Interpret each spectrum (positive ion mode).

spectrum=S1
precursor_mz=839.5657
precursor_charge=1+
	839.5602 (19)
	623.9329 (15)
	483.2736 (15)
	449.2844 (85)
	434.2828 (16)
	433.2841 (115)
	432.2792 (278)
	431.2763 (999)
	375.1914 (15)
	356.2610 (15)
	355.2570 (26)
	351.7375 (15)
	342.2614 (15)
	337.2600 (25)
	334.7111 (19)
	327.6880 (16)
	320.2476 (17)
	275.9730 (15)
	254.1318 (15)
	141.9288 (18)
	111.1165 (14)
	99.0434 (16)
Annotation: Ion formula C48H80NaO10+; adduct and structure open. (p = 0.99). Retention 4.8 min.

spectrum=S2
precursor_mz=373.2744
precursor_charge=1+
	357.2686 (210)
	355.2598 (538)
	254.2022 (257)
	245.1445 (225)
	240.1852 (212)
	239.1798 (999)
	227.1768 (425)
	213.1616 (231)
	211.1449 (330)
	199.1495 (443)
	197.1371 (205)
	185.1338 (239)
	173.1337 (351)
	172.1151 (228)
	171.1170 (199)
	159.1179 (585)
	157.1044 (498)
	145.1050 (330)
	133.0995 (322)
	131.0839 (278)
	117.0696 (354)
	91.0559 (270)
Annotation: Ion formula C24H37O3+; adduct and structure open. (p = 0.95). Retention 4.8 min.
Candidates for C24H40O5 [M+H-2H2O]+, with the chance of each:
cholic acid, CC(CCC(=O)O)C1CCC2C3C(O)CC4CC(O)CCC4(C)C3CC(O)C12C 7%
avicholic acid, CC(CCC(=O)O)C1C(O)CC2C3C(O)CC4CC(O)CCC4(C)C3CCC21C 4%
something else 89%
Assigned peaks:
91.0559 C7H7+
117.0696 C9H9+
131.0839 C10H11+
133.0995 C10H13+
159.1179 C12H15+
171.1170 C13H15+
173.1337 C13H17+
185.1338 C14H17+ (C10H20O3 lost)
199.1495 C15H19+ (C9H18O3 lost)
213.1616 C16H21+ (C8H16O3 lost)
227.1768 C17H23+ (C7H14O3 lost)
239.1798 C18H23+ (C6H14O3 lost)
355.2598 C24H35O2+ (H2O lost)

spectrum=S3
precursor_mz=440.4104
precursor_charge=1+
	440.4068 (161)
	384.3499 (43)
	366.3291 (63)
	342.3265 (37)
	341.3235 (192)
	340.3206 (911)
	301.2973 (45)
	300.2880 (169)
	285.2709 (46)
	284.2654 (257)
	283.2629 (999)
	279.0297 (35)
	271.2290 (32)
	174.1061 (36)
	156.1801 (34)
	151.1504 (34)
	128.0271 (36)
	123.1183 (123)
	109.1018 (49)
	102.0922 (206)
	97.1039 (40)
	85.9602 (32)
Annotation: Ion C27H54NO3+, likely [M+H]+ of C27H53NO3; structure open. (p = 0.95). Retention 6.0 min.
Candidates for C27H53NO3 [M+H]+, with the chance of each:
CCCCCCCCCCCCCCCC(=O)OCCN1C(C)(C)CC(O)CC1(C)C (in silico) 21%
something else 79%
Assigned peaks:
102.0922 C5H12NO+
109.1018 C8H13+
123.1183 C9H15+
283.2629 C18H35O2+ (C9H19NO lost)
300.2880 C18H38NO2+ (C9H16O lost)
340.3206 C21H42NO2+ (C6H12O lost)
384.3499 C23H46NO3+ (C4H8 lost)
440.4068 C27H54NO3+ precursor

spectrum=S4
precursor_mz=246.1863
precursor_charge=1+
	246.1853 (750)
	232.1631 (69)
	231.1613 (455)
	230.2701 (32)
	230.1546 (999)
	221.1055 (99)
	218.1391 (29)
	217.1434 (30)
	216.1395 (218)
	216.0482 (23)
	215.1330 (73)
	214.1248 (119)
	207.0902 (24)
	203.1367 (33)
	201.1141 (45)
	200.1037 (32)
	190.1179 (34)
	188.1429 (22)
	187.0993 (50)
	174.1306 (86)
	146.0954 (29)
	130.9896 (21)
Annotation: Ion C16H24NO+, likely [M+H]+ of C16H23NO; structure open. (p = 0.91). Retention 6.4 min.
Candidates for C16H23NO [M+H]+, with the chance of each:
5,7-ditert-butyl-2-methyl-1,3-benzoxazole, Cc1nc2cc(C(C)(C)C)cc(C(C)(C)C)c2o1 33%
6,8-ditert-butyl-2H-pyrano[2,3-c]pyridine, CC(C)(C)c1cc2c(c(C(C)(C)C)n1)OCC=C2 4%
something else 63%
Assigned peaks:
216.1395 C14H18NO+ (C2H6 lost)
230.1546 C15H20NO+ (CH4 lost)
246.1853 C16H24NO+ precursor

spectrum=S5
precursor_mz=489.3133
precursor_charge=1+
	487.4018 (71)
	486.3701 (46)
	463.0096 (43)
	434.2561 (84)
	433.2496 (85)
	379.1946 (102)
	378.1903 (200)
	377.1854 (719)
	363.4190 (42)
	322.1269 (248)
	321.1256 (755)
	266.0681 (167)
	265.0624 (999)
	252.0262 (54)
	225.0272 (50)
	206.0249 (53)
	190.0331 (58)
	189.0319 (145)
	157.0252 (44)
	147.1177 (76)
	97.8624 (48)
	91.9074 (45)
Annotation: Ion C29H46O4P+, likely [M+H]+ of C29H45O4P; structure open. (p = 0.91). Retention 8.1 min.
Candidates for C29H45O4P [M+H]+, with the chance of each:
bis(2,4-ditert-butylphenyl) methyl phosphate, COP(=O)(Oc1ccc(C(C)(C)C)cc1C(C)(C)C)Oc1ccc(C(C)(C)C)cc1C(C)(C)C 30%
Cc1cc(C(C)(C)C)c(OP(=O)(O)Oc2ccc(C(C)(C)C)cc2C(C)(C)C)c(C(C)(C)C)c1 (in silico) 8%
something else 62%
Assigned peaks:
147.1177 C11H15+
321.1256 C17H22O4P+ (C12H24 lost)
377.1854 C21H30O4P+ (C8H16 lost)
433.2496 C25H38O4P+ (C4H8 lost)

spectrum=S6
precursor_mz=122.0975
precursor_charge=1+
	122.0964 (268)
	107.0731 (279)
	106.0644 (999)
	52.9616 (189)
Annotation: Ion C8H12N+, likely [M+H]+ of C8H11N; structure open. (p = 0.91). Retention 8.1 min.
Candidates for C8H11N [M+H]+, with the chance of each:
N,N-Dimethylaniline, CN(C)c1ccccc1 49%
2,4,6-Trimethylpyridine, Cc1cc(C)nc(C)c1 11%
something else 40%
Assigned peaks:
106.0644 C7H8N+ (CH4 lost)
122.0964 C8H12N+ precursor

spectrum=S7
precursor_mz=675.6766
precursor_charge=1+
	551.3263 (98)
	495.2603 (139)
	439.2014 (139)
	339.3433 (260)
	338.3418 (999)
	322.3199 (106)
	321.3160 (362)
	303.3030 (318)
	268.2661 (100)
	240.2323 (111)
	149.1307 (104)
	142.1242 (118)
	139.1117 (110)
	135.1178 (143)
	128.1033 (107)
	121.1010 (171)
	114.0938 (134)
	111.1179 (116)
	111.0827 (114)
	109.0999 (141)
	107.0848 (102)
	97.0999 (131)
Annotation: Ion formula C44H87N2O2+; adduct and structure open. (p = 0.99). Retention 8.2 min.
Assigned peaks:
97.0999 C7H13+
107.0848 C8H11+
109.0999 C8H13+
111.1179 C8H15+
121.1010 C9H13+
135.1178 C10H15+
139.1117 C9H15O+
149.1307 C11H17+
240.2323 C15H30NO+
321.3160 C22H41O+
338.3418 C22H44NO+

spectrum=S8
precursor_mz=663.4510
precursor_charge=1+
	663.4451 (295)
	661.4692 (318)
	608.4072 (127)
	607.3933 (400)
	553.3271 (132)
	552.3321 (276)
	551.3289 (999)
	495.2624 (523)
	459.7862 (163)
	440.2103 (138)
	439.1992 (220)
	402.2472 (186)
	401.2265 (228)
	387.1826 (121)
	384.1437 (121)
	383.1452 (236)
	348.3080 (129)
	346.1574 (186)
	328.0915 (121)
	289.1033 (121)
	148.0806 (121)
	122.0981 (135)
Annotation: Ion formula C42H64O4P+; adduct and structure open. (p = 0.93). Retention 8.9 min.
Candidates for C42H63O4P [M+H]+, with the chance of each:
Tris(2,4-di-tert-butylphenyl)phosphate, CC(C)(C)c1ccc(OP(=O)(Oc2ccc(C(C)(C)C)cc2C(C)(C)C)Oc2ccc(C(C)(C)C)cc2C(C)(C)C)c(C(C)(C)C)c1 43%
tris(2,6-ditert-butylphenyl) phosphate, CC(C)(C)c1cccc(C(C)(C)C)c1OP(=O)(Oc1c(C(C)(C)C)cccc1C(C)(C)C)Oc1c(C(C)(C)C)cccc1C(C)(C)C 6%
tris(2,5-ditert-butylphenyl) phosphate, CC(C)(C)c1ccc(C(C)(C)C)c(OP(=O)(Oc2cc(C(C)(C)C)ccc2C(C)(C)C)Oc2cc(C(C)(C)C)ccc2C(C)(C)C)c1 3%
something else 48%
Assigned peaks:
289.1033 C23H13+
401.2265 C24H34O3P+
439.1992 C26H32O4P+
495.2624 C30H40O4P+ (C12H24 lost)
551.3289 C34H48O4P+ (C8H16 lost)
607.3933 C38H56O4P+ (C4H8 lost)
663.4451 C42H64O4P+ precursor

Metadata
Acquired on: maXis
Run details: run type: standard; extract: methanol; dose: 10 µM
Data set: NIH Pharmacologically Active Library
